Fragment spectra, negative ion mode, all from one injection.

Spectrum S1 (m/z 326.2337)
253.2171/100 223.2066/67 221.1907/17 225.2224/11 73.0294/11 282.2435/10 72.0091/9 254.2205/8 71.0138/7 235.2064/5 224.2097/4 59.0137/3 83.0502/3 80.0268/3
Fragments: 253.2171 C16H29O2-, 223.2066 C15H27O-, 221.1907 C15H25O-. Tentative composition C18H32NO4-. Collision energy 27.5.

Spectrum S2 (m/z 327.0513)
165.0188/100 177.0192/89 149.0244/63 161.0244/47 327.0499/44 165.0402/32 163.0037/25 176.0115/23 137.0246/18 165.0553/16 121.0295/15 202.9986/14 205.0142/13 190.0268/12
Fragment formulas: 177.0192 C9H5O4-, 165.0188 C8H5O4-, 161.0244 C9H5O3-, 149.0244 C8H5O3-, 137.0246 C7H5O3-, 121.0295 C7H5O2-. Likely formula C17H12O7 ([M-H]-, ion C17H11O7-). Collision energy 27.5.

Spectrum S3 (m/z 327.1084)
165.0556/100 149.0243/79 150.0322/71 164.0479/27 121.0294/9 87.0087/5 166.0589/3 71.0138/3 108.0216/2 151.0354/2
Main product ions: 165.0556 C9H9O3-, 149.0243 C8H5O3-. Likely formula C15H20O8 ([M-H]-, ion C15H19O8-). Collision energy 27.5.

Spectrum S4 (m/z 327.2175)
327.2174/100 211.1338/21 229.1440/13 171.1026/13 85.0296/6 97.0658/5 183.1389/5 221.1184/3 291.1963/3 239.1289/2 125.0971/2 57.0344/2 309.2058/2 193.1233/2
Fragments: 229.1440 C12H21O4-, 211.1338 C12H19O3-, 183.1389 C11H19O2-, 171.1026 C9H15O3-, 97.0658 C6H9O-, 85.0296 C4H5O2-. FA 18:2;O3, C18H32O5, [M-H]- (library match). Collision energy 27.5.

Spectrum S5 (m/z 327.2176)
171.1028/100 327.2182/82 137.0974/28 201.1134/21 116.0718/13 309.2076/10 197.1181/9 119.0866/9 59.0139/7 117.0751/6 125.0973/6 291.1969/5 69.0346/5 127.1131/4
[M-H]- of C18H32O5. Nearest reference: FA 18:2;O3; the fit is partial. Collision energy 27.5.

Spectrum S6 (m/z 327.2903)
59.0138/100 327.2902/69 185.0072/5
Composition C20H39O3-; not identified further. Collision energy 27.5.

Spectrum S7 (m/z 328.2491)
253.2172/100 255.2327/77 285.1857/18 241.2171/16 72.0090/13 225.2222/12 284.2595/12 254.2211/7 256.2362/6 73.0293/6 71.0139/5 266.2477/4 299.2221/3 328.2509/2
Likely formula C18H35NO4 ([M-H]-, ion C18H34NO4-). Collision energy 27.5.

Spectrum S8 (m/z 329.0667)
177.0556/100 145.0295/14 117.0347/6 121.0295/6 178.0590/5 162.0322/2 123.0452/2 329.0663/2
Assigned ions: 177.0556 C10H9O3-, 145.0295 C9H5O2-, 117.0347 C8H5O-. Likely formula C17H14O7 ([M-H]-, ion C17H13O7-). Collision energy 27.5.
Chance of each structure for C17H14O7 [M-H]-: COC(=O)C=Cc1ccc(OC(=O)c2cc(O)c(O)c(O)c2)cc1 (in silico) 0.21; none of these 0.79

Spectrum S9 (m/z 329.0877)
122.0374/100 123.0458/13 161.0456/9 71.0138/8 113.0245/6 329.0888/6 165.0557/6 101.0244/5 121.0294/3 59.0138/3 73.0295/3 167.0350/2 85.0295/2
Peaks explained: 161.0456 C6H9O5-, 123.0458 C7H7O2-. Likely formula C14H18O9 ([M-H]-, ion C14H17O9-). Collision energy 27.5.

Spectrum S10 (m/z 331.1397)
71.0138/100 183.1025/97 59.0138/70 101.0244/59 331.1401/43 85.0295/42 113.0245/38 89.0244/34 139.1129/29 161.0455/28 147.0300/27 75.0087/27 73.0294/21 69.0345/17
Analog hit: 2-[1-hydroxy-1-(4-methoxyphenyl)propan-2-yl]oxy-6-(hydroxymethyl)oxane-3,4,5-triol | COc1ccc(C(O)C(C)OC2OC(CO)C(O)C(O)C2O)cc1 | [M-H]- | delta -12.0000 | -C. Formula C15H24O8, [M-H]-. The scaffold is a hypothesis. Collision energy 27.5.

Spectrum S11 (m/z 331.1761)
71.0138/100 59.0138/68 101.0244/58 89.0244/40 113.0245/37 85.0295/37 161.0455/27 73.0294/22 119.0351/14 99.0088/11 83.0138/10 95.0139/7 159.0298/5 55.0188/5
Likely formula C16H28O7 ([M-H]-, ion C16H27O7-). Collision energy 27.5.

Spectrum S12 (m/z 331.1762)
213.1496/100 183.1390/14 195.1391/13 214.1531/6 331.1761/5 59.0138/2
Best formula C16H28O7 as [M-H]-; not identified further. Collision energy 27.5.

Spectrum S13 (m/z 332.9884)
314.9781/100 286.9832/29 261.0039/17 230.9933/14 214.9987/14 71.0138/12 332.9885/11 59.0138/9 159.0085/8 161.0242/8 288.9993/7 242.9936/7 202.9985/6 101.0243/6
Composition C14H5O10-; not identified further. Collision energy 27.5.

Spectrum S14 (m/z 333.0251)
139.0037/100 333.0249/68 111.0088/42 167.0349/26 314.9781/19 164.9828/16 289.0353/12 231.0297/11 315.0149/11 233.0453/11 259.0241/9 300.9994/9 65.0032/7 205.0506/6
Fragment formulas: 289.0353 C14H9O7-, 231.0297 C12H7O5-, 111.0088 C5H3O3-. Composition C15H9O9-; not identified further. Collision energy 27.5.

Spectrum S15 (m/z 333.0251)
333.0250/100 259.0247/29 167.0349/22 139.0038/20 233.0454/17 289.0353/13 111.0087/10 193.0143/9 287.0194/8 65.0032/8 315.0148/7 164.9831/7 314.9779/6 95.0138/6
Composition C15H9O9-; not identified further. Collision energy 27.5.

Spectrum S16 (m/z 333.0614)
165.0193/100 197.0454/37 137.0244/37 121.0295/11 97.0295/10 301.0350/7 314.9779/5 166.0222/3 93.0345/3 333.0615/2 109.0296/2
Likely formula C16H14O8 ([M-H]-, ion C16H13O8-). Collision energy 27.5.
Chance of each structure for C16H14O8 [M-H]-: jaboticabin, COC(=O)Cc1c(O)cc(O)cc1OC(=O)c1ccc(O)c(O)c1 0.41; none of these 0.59

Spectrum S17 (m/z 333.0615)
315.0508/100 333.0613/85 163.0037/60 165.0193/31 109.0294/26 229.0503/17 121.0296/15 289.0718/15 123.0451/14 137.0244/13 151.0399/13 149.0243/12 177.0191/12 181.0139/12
Likely formula C16H14O8 ([M-H]-, ion C16H13O8-). Collision energy 27.5.

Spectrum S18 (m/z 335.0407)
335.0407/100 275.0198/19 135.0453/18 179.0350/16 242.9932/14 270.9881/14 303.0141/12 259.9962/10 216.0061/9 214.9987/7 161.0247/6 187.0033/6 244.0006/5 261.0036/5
Composition C15H11O9-; not identified further. Collision energy 27.5.

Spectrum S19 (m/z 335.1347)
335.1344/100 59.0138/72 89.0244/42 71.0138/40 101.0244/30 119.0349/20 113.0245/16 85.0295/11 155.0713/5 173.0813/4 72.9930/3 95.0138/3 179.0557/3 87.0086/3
Assigned ions: 119.0349 C4H7O4-, 113.0245 C5H5O3-, 101.0244 C4H5O3-, 89.0244 C3H5O3-, 71.0138 C3H3O2-, 59.0138 C2H3O2-. Composition C14H23O9-; not identified further. Collision energy 27.5.

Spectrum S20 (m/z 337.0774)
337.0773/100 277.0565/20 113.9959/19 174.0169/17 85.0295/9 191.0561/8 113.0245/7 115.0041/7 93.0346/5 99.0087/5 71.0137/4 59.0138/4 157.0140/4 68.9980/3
[M-H]- of C12H18O11. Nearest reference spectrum ascorbyl glucoside, OC(CO)C1OC(=O)C(OC2OC(CO)C(O)C(O)C2O)=C1O; the fit is partial, so an isomer is as likely. Collision energy 27.5.

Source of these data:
Study organism: Rosa multiflora
Acquired on: Q Exactive
Project: Reference metabolome of Rosa multiflora, several tissues, redundant spectra removed
